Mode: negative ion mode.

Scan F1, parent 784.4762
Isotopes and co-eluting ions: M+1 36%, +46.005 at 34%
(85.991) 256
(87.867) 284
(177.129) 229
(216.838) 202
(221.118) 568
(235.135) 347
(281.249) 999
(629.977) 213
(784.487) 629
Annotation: No annotation. tR 4.1 min. Collision energy 30.

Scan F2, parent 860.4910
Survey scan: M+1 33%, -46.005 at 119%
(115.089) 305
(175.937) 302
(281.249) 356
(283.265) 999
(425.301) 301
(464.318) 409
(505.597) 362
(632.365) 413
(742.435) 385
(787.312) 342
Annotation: Unknown. tR 4.2 min. Collision energy 30.

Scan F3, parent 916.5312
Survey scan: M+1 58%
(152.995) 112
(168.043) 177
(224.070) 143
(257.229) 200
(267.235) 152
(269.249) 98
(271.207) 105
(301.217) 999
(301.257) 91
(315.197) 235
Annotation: Unknown. tR 4.1 min. Collision energy 30.

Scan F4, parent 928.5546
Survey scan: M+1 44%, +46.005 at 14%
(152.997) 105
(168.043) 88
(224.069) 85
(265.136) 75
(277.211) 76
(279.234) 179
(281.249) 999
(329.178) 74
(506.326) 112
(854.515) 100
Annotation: Not annotated. tR 4.1 min. Collision energy 30.

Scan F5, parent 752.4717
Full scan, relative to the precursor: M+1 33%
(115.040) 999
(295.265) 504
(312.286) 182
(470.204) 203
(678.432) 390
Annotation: No annotation. tR 4.2 min. Collision energy 30.

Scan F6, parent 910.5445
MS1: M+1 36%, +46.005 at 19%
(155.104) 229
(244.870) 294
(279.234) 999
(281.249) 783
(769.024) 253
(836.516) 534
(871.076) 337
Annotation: Unassigned. tR 4.2 min. Collision energy 30.

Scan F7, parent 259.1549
(50.942) 144
(57.035) 152 C3H5O-
(59.014) 865 C2H3O2-
(87.009) 999 C3H3O3-
(99.045) 244 C5H7O2-
(143.071) 299 C7H11O3-
(170.084) 168
(259.156) 587 C13H23O5- precursor
Annotation: Ion formula C13H23O5-; adduct and structure open. tR 4.2 min. Collision energy 30.

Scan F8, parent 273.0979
(57.034) 203 C3H5O-
(59.014) 946 C2H3O2-
(87.009) 649 C3H3O3-
(159.843) 210
(169.088) 229
(213.077) 999 C10H13O5- loss of C2H4O2
(247.778) 212
(247.810) 202
(273.098) 609 C12H17O7- precursor
Annotation: Ion formula C12H17O7-; adduct and structure open. tR 4.1 min. Collision energy 30.

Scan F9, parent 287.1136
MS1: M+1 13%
(59.014) 999 C2H3O2-
(113.061) 73 C6H9O2-
(227.973) 161
(257.820) 91
(287.114) 314 C13H19O7- precursor
Annotation: Ion formula C13H19O7-; adduct and structure open. tR 4.2 min. Collision energy 30.

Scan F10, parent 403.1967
(57.034) 249 C3H5O-
(59.014) 999 C2H3O2-
(87.009) 205 C3H3O3-
(97.066) 202 C6H9O-
(100.903) 156
(113.061) 289 C6H9O2-
(160.956) 160
Annotation: Ion formula C19H31O9-; adduct and structure open. tR 4.2 min. Collision energy 30.

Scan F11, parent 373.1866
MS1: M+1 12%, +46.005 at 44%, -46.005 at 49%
(59.014) 999 C2H3O2-
(87.009) 321 C3H3O3-
(113.061) 201 C6H9O2-
(143.072) 187 C7H11O3-
(313.164) 184
(336.964) 142
Annotation: Ion formula C18H29O8-; adduct and structure open. tR 4.1 min. Collision energy 30.

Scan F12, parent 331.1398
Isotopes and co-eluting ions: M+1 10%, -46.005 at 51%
(59.014) 999 C2H3O2-
(87.009) 134 C3H3O3-
(99.045) 91 C5H7O2-
(113.060) 118 C6H9O2-
(149.029) 82
(271.120) 195 C13H19O6- loss of C2H4O2
(282.223) 91
Annotation: Ion formula C15H23O8-; adduct and structure open. tR 4.2 min. Collision energy 30.

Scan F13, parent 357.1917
(59.014) 999 C2H3O2-
(87.009) 515 C3H3O3-
(143.072) 401 C7H11O3-
(157.848) 202
Annotation: Ion formula C18H29O7-; adduct and structure open. tR 4.1 min. Collision energy 30.

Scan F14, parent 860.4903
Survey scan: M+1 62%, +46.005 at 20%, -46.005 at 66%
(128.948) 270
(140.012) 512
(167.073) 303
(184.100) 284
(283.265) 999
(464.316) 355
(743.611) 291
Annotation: Not annotated. tR 4.1 min. Collision energy 30.

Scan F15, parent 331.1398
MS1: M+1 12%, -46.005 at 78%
(57.035) 79 C3H5O-
(59.014) 999 C2H3O2-
(87.009) 71 C3H3O3-
(114.973) 81
(213.773) 72
(271.120) 110
(329.195) 77
Annotation: Ion formula C15H23O8-; adduct and structure open. tR 4.1 min. Collision energy 30.

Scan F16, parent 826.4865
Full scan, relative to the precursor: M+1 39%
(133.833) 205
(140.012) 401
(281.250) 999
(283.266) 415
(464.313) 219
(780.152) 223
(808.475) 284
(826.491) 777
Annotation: No confident match or formula. tR 4.2 min. Collision energy 30.

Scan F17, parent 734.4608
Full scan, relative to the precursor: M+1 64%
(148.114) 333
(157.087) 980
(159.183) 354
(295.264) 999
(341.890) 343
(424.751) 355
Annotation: No annotation. tR 4.2 min. Collision energy 30.

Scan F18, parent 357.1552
(59.014) 999 C2H3O2-
(68.009) 350
(87.009) 482 C3H3O3-
(112.059) 268
(112.987) 289 C4HO4-
(143.072) 299 C7H11O3-
(234.125) 258
Annotation: Ion formula C17H25O8-; adduct and structure open. tR 4.2 min. Collision energy 30.

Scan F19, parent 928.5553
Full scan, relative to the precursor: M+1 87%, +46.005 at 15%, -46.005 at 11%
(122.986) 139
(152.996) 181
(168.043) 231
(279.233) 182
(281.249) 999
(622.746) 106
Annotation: Unassigned. tR 4.2 min. Collision energy 30.

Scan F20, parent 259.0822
(57.035) 212 C3H5O-
(59.014) 730 C2H3O2-
(73.029) 171 C3H5O2-
(87.009) 999 C3H3O3-
(99.045) 254 C5H7O2-
(99.933) 167
(259.086) 212
Annotation: Ion formula C11H15O7-; adduct and structure open. tR 4.1 min. Collision energy 30.

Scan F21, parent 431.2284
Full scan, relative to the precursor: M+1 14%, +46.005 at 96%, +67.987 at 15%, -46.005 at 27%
(57.035) 290 C3H5O-
(59.014) 999 C2H3O2-
(87.009) 349 C3H3O3-
(241.304) 222
Annotation: Ion formula C21H35O9-; adduct and structure open. tR 4.1 min. Collision energy 30.

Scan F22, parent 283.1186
(59.014) 901 C2H3O2-
(77.888) 602
(83.050) 999 C5H7O-
(87.078) 696
(99.044) 595 C5H7O2-
Annotation: Ion formula C14H19O6-; adduct and structure open. tR 4.1 min. Collision energy 30.

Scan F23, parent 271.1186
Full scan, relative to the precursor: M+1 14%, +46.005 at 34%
(57.035) 245 C3H5O-
(59.014) 697 C2H3O2-
(87.009) 597 C3H3O3-
(155.073) 226
(183.103) 361 C10H15O3- loss of C3H4O3
(271.120) 999 C13H19O6- precursor
Annotation: Tentative composition C13H19O6-. tR 4.2 min. Collision energy 30.

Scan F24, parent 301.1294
(59.014) 999 C2H3O2-
(87.009) 183 C3H3O3-
(257.145) 191
(301.129) 346 C14H21O7- precursor
Annotation: Ion formula C14H21O7-; adduct and structure open. tR 4.1 min. Collision energy 30.

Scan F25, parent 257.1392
(57.035) 329 C3H5O-
(63.941) 244
(79.893) 241
(87.009) 526 C3H3O3-
(97.066) 317 C6H9O-
(153.092) 331 C9H13O2-
(213.114) 302 C11H17O4- loss of C2H4O
(239.130) 239
(246.834) 202
(257.140) 999 C13H21O5- precursor
Annotation: Ion formula C13H21O5-; adduct and structure open. tR 4.1 min. Collision energy 30.

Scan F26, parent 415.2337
(50.022) 43
(59.014) 999 C2H3O2-
(87.009) 102 C3H3O3-
(116.083) 46
(143.072) 79 C7H11O3-
Annotation: Ion formula C21H35O8-; adduct and structure open. tR 4.2 min. Collision energy 30.

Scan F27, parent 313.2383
(59.014) 999 C2H3O2-
(91.022) 609
(113.061) 162 C6H9O2-
(313.240) 445 C18H33O4- precursor
Annotation: Ion formula C18H33O4-; adduct and structure open. tR 4.2 min. Collision energy 30.

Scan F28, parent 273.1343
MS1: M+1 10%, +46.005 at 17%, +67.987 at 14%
(59.014) 997 C2H3O2-
(64.047) 190
(87.009) 497 C3H3O3-
(113.061) 198 C6H9O2-
(169.087) 257 C9H13O3-
(213.077) 999 C10H13O5- loss of C3H8O
(238.200) 186
(273.135) 853 C13H21O6- precursor
Annotation: Ion formula C13H21O6-; adduct and structure open. tR 4.1 min. Collision energy 30.

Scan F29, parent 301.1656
(59.014) 999 C2H3O2-
(87.009) 355 C3H3O3-
(188.219) 201
(301.167) 498 C15H25O6- precursor
Annotation: Ion formula C15H25O6-; adduct and structure open. tR 4.2 min. Collision energy 30.

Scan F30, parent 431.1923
(59.014) 999 C2H3O2-
(87.009) 556 C3H3O3-
(113.061) 314 C6H9O2-
(143.072) 456 C7H11O3-
(206.232) 278
(371.211) 341
Annotation: Ion formula C20H31O10-; adduct and structure open. tR 4.2 min. Collision energy 30.

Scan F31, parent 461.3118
(57.035) 188 C3H5O-
(59.014) 999 C2H3O2-
(97.066) 171 C6H9O-
(99.045) 156 C5H7O2-
(115.077) 353 C6H11O2-
(124.052) 134 C7H8O2-•
(124.837) 140
(255.233) 784 C16H31O2-
Annotation: Ion formula C24H45O8-; adduct and structure open. Another ion of the same compound would help confirm this. tR 4.1 min. Collision energy 30.

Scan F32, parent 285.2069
(59.014) 630 C2H3O2-
(87.009) 245 C3H3O3-
(267.199) 319
(285.206) 999 C16H29O4- precursor
Annotation: Ion formula C16H29O4-; adduct and structure open. tR 4.1 min. Collision energy 30.

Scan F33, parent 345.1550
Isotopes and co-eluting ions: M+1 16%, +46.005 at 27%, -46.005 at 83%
(55.984) 173
(59.014) 999 C2H3O2-
(77.109) 182
(87.009) 403 C3H3O3-
(97.066) 170 C6H9O-
(113.061) 222 C6H9O2-
(184.199) 176
(345.155) 307 C16H25O8- precursor
Annotation: Ion formula C16H25O8-; adduct and structure open. tR 4.1 min. Collision energy 30.

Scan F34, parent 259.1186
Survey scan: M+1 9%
(57.035) 168 C3H5O-
(59.014) 588 C2H3O2-
(59.028) 117
(65.985) 119
(73.030) 120 C3H5O2-
(87.009) 770 C3H3O3-
(108.949) 120
(143.072) 146 C7H11O3-
(259.119) 999 C12H19O6- precursor
Annotation: Ion formula C12H19O6-; adduct and structure open. tR 4.2 min. Collision energy 30.

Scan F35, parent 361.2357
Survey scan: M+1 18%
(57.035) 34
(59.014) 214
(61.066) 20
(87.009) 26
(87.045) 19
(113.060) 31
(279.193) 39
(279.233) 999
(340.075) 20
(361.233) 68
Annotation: Not annotated. tR 4.2 min. Collision energy 30.

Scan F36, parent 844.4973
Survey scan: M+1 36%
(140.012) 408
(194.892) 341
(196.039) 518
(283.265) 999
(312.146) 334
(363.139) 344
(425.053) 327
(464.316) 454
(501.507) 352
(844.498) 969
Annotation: Unknown. tR 4.1 min. Collision energy 30.

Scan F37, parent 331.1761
(52.962) 72
(57.035) 74 C3H5O-
(59.014) 999 C2H3O2-
(87.009) 81 C3H3O3-
(91.920) 84
(97.066) 102 C6H9O-
(139.172) 85
(271.120) 162
(331.176) 204 C16H27O7- precursor
Annotation: Ion formula C16H27O7-; adduct and structure open. tR 4.2 min. Collision energy 30.

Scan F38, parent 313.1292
(59.014) 999 C2H3O2-
(87.009) 241 C3H3O3-
(91.022) 796
(297.048) 147
Annotation: Ion formula C15H21O7-; adduct and structure open. Another ion of the same compound would help confirm this. tR 4.2 min. Collision energy 30.

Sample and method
Source: Caenorhabditis elegans
Instrument: Thermo Orbitrap ID-X Tribrid
Preparation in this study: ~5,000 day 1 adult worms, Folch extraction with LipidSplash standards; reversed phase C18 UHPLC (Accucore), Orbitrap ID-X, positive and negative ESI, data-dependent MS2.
Time: day 1 adult
Genotype: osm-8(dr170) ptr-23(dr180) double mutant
Material: whole worms (day 1 adults)
Medium: NGM plates with OP50, 51 mM NaCl
Method: negative mode lipidomics, C18
Dataset: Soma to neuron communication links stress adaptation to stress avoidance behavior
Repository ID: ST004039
